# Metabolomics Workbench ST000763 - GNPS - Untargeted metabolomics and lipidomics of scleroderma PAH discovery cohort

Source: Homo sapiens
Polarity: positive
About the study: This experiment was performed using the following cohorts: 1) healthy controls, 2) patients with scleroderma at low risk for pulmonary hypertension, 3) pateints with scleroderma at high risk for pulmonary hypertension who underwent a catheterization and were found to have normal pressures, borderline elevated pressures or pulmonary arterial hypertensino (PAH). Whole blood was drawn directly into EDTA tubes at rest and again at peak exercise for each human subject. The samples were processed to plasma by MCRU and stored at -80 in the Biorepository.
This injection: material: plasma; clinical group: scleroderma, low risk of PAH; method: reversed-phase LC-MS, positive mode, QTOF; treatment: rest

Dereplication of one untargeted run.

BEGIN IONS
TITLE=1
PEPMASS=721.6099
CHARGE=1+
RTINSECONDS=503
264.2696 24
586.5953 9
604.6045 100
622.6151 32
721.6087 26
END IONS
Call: Ion formula C43H81N2O6+; adduct and structure open. This ion alone may not settle the call.
Annotated peaks: 721.6087 precursor; 622.6151 C40H80NO3+ loss of C3HNO3; 604.6045 C40H78NO2+; 586.5953 C40H76NO+; 264.2696 C18H34N+

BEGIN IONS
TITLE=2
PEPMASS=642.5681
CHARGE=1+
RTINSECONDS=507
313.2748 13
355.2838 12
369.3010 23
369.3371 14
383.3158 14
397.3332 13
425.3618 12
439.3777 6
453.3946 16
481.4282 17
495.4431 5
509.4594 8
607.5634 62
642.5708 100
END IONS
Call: triacylglycerol; TG 35:0; C38H72O6; [M+NH4]+. Sum composition; the individual chains are not resolved.
Annotated peaks: 642.5708 precursor; 509.4594 C32H61O4+; 495.4431 C31H59O4+; 481.4282 C30H57O4+; 453.3946 C28H53O4+; 439.3777 C27H51O4+; 425.3618 C26H49O4+; 397.3332 C24H45O4+; 383.3158 C23H43O4+; 369.3371 C23H45O3+; 369.3010 C22H41O4+; 355.2838 C21H39O4+; 313.2748 C19H37O3+

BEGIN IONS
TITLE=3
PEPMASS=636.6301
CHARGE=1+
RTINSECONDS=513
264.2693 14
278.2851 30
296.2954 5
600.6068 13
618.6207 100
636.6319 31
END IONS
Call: Likely formula C41H81NO3 ([M+H]+, ion C41H82NO3+). Likely class: Sphingolipids.
Annotated peaks: 636.6319 precursor; 618.6207 C41H80NO2+ loss of H2O; 600.6068 C41H78NO+ loss of 2 H2O; 296.2954 C19H38NO+; 278.2851 C19H36N+; 264.2693 C18H34N+

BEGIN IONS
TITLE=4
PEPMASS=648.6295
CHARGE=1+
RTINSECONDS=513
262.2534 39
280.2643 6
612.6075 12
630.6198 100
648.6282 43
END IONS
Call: Ion formula C42H82NO3+; adduct and structure open. Likely class: Sphingolipids.
Annotated peaks: 648.6282 precursor; 630.6198 C42H80NO2+ loss of H2O; 612.6075 C42H78NO+ loss of 2 H2O; 280.2643 C18H34NO+; 262.2534 C18H32N+

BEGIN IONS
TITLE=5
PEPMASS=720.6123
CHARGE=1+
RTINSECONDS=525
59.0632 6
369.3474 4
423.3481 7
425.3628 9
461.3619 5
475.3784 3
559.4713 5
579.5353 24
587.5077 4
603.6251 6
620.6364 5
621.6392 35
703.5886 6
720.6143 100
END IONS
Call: triacylglycerol; TG 41:3; C44H78O6; [M+NH4]+.
Annotated peaks: 720.6143 precursor; 703.5886 C44H79O6+ loss of NH3; 620.6364 C41H82NO2+ loss of C3O4; 579.5353 C37H71O4+; 559.4713 C36H63O4+; 475.3784 C30H51O4+; 461.3619 C29H49O4+; 425.3628 C26H49O4+; 423.3481 C26H47O4+

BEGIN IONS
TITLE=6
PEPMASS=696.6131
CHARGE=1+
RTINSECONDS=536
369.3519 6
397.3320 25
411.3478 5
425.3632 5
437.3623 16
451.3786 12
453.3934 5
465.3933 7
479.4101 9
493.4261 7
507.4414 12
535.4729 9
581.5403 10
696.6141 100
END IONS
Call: Ion formula C42H82NO6+; adduct and structure open.
Annotated peaks: 696.6141 precursor; 535.4729 C34H63O4+; 507.4414 C32H59O4+; 493.4261 C31H57O4+; 479.4101 C30H55O4+; 465.3933 C29H53O4+; 453.3934 C28H53O4+; 451.3786 C28H51O4+; 437.3623 C27H49O4+; 425.3632 C26H49O4+; 411.3478 C25H47O4+; 397.3320 C24H45O4+; 369.3519 C27H45+

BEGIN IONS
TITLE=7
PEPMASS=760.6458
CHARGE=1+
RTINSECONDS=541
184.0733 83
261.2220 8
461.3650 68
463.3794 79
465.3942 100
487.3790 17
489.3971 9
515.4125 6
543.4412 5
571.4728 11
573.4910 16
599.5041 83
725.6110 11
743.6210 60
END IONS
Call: Level 3: TG 44:4 | C47H82O6 | [M+NH4]+.
Annotated peaks: 743.6210 C47H83O6+ loss of NH3; 725.6110 C47H81O5+ loss of H2O + NH3; 599.5041 C39H67O4+; 573.4910 C37H65O4+; 571.4728 C37H63O4+; 543.4412 C35H59O4+; 515.4125 C33H55O4+; 489.3971 C31H53O4+; 487.3790 C31H51O4+; 465.3942 C29H53O4+; 463.3794 C29H51O4+; 461.3650 C29H49O4+; 261.2220 C18H29O+

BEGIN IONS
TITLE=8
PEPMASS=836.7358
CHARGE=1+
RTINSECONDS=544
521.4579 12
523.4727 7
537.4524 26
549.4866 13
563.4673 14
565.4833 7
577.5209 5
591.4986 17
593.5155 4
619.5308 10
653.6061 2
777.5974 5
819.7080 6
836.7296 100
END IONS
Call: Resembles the [M+NH4]+ spectrum of TG 47:1 (m/z 808.7389); the precursor differs by +CO. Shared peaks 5, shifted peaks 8. So [M+NH4]+ of C51H94O7. The link is tentative.
Annotated peaks: 836.7296 precursor; 619.5308 C39H71O5+; 591.4986 C37H67O5+; 565.4833 C35H65O5+; 563.4673 C35H63O5+; 549.4866 C35H65O4+; 537.4524 C33H61O5+; 523.4727 C33H63O4+; 521.4579 C33H61O4+

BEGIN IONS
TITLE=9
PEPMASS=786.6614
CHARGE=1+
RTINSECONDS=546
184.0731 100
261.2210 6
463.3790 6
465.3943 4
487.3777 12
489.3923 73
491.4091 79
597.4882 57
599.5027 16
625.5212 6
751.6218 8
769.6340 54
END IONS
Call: [M+NH4]+ of TG 46:5, C49H84O6 (rule-based lipid annotation). Sum composition; the individual chains are not resolved.
Annotated peaks: 769.6340 C49H85O6+ loss of NH3; 625.5212 C41H69O4+; 599.5027 C39H67O4+; 597.4882 C39H65O4+; 491.4091 C31H55O4+; 487.3777 C31H51O4+; 465.3943 C29H53O4+; 463.3790 C29H51O4+; 261.2210 C18H29O+

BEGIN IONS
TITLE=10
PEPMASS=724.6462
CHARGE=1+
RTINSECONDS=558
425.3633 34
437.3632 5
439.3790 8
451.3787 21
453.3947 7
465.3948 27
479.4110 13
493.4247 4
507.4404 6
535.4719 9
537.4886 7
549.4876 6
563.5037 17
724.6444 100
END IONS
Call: Lipid: TG 41:1 (C44H82O6, [M+NH4]+).
Annotated peaks: 724.6444 precursor; 563.5037 C36H67O4+; 549.4876 C35H65O4+; 537.4886 C34H65O4+; 535.4719 C34H63O4+; 507.4404 C32H59O4+; 493.4247 C31H57O4+; 479.4110 C30H55O4+; 465.3948 C29H53O4+; 453.3947 C28H53O4+; 451.3787 C28H51O4+; 439.3790 C27H51O4+; 437.3632 C27H49O4+; 425.3633 C26H49O4+

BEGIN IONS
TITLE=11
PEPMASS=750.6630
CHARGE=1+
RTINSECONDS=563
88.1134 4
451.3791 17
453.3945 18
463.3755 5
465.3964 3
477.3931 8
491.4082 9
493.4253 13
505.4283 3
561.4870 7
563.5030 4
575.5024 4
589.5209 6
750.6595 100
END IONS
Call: Ion formula C46H88NO6+; adduct and structure open.
Annotated peaks: 750.6595 precursor; 589.5209 C38H69O4+; 575.5024 C37H67O4+; 563.5030 C36H67O4+; 561.4870 C36H65O4+; 505.4283 C32H57O4+; 493.4253 C31H57O4+; 477.3931 C30H53O4+; 465.3964 C29H53O4+; 453.3945 C28H53O4+; 451.3791 C28H51O4+

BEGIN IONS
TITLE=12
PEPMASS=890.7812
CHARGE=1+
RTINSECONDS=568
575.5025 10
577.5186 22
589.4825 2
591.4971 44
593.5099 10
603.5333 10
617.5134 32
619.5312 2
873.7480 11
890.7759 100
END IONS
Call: The ion is best explained as C55H104NO7+.
Annotated peaks: 890.7759 precursor; 619.5312 C39H71O5+; 617.5134 C39H69O5+; 591.4971 C37H67O5+; 589.4825 C37H65O5+; 577.5186 C37H69O4+; 575.5025 C37H67O4+

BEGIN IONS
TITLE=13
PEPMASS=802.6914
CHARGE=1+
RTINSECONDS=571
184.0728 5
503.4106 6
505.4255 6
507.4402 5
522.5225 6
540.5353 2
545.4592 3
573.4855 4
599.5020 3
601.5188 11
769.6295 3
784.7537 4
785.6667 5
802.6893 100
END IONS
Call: The ion is best explained as C50H92NO6+.
Annotated peaks: 802.6893 precursor; 785.6667 C50H89O6+ loss of NH3; 601.5188 C39H69O4+; 545.4592 C35H61O4+; 540.5353 C34H70NO3+; 507.4402 C32H59O4+; 505.4255 C32H57O4+; 503.4106 C32H55O4+; 184.0728 C9H12O4+•

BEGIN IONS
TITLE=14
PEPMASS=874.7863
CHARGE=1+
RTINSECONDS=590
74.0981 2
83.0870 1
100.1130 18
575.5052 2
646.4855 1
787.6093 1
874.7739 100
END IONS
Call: Ion formula C55H104NO6+; adduct and structure open.
Annotated peaks: 575.5052 C37H67O4+

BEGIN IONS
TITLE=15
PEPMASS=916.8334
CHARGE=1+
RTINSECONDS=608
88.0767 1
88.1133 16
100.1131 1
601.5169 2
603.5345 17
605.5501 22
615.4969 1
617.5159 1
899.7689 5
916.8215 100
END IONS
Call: Ion formula C58H110NO6+; adduct and structure open. Likely class: Glycerolipids.
Annotated peaks: 617.5159 C39H69O5+; 605.5501 C39H73O4+; 603.5345 C39H71O4+

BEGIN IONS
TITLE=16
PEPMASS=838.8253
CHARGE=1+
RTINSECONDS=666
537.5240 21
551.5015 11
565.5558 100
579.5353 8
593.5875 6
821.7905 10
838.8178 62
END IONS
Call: Lipid TG O-50:0 (C53H104O5, [M+NH4]+), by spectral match. Only the total of carbons and double bonds is known.
Annotated peaks: 838.8178 precursor; 593.5875 C39H77O3+; 565.5558 C37H73O3+; 537.5240 C35H69O3+

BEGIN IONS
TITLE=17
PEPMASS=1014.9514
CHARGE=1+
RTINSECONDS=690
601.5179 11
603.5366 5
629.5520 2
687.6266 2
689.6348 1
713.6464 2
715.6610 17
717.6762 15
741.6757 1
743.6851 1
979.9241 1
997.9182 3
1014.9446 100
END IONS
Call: Ion formula probably C65H124NO6+.
Annotated peaks: 1014.9446 precursor; 997.9182 C65H121O6+ loss of NH3; 741.6757 C49H89O4+; 717.6762 C47H89O4+; 715.6610 C47H87O4+; 713.6464 C47H85O4+; 629.5520 C41H73O4+; 603.5366 C39H71O4+; 601.5179 C39H69O4+

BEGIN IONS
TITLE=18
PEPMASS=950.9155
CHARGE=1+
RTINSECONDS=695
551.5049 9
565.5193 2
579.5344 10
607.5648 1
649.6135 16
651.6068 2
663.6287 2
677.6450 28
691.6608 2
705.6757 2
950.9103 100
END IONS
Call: Level 3: TG 57:0 | C60H116O6 | [M+NH4]+.
Annotated peaks: 950.9103 precursor; 705.6757 C46H89O4+; 691.6608 C45H87O4+; 677.6450 C44H85O4+; 663.6287 C43H83O4+; 649.6135 C42H81O4+; 607.5648 C39H75O4+; 579.5344 C37H71O4+; 565.5193 C36H69O4+; 551.5049 C35H67O4+

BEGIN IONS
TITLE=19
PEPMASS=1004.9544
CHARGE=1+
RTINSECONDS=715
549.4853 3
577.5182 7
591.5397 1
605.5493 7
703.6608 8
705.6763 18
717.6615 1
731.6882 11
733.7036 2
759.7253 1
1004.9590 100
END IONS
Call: Level 3: TG 61:1 | C64H122O6 | [M+NH4]+. Sum composition; the individual chains are not resolved.
Annotated peaks: 1004.9590 precursor; 759.7253 C50H95O4+; 705.6763 C46H89O4+; 703.6608 C46H87O4+; 605.5493 C39H73O4+; 591.5397 C38H71O4+; 577.5182 C37H69O4+
